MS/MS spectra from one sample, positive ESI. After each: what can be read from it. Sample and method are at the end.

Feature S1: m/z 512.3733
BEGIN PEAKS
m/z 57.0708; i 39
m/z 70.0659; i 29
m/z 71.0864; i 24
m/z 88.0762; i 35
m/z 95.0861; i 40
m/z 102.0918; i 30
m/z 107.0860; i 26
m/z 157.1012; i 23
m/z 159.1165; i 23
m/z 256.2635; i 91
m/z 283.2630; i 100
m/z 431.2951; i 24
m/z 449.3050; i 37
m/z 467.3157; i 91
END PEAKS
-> Composition C32H50NO4+; not identified further. CE 27.5.
Fragment ions: 57.0708: C4H9+; 71.0864: C5H11+; 95.0861: C7H11+; 107.0860: C8H11+; 157.1012: C12H13+; 159.1165: C12H15+; 256.2635: C16H34NO+; 283.2630: C18H35O2+; 431.2951: C30H39O2+ (C2H11NO2 lost); 449.3050: C30H41O3+ (C2H9NO lost); 467.3157: C30H43O4+ (C2H7N lost)

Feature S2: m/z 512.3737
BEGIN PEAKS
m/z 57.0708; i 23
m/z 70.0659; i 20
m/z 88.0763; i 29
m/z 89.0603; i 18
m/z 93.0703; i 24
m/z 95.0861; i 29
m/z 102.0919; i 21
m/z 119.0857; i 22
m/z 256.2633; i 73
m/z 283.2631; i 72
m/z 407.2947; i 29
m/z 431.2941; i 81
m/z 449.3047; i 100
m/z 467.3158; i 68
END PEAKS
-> Ion formula probably C32H50NO4+. CE 27.5.
Fragment ions: 57.0708: C4H9+; 93.0703: C7H9+; 95.0861: C7H11+; 119.0857: C9H11+; 256.2633: C16H34NO+; 283.2631: C18H35O2+; 407.2947: C28H39O2+; 431.2941: C30H39O2+ (C2H11NO2 lost); 449.3047: C30H41O3+ (C2H9NO lost); 467.3158: C30H43O4+ (C2H7N lost)

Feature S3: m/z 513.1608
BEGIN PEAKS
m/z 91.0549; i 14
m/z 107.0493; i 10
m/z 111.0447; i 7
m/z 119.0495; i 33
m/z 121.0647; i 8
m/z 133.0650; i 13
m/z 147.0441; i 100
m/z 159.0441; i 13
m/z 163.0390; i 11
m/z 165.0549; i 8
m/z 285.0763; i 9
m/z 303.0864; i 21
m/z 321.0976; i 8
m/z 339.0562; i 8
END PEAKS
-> Ion formula probably C23H29O13+. CE 27.5.
Fragment ions: 91.0549: C7H7+; 107.0493: C7H7O+; 111.0447: C6H7O2+; 119.0495: C8H7O+; 121.0647: C8H9O+; 133.0650: C9H9O+; 147.0441: C9H7O2+; 159.0441: C10H7O2+; 163.0390: C9H7O3+; 165.0549: C9H9O3+; 285.0763: C16H13O5+; 303.0864: C16H15O6+; 321.0976: C16H17O7+; 339.0562: C11H15O12+

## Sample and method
Study organism: Schisandra chinensis
Mass spectrometer: Q Exactive
Dataset: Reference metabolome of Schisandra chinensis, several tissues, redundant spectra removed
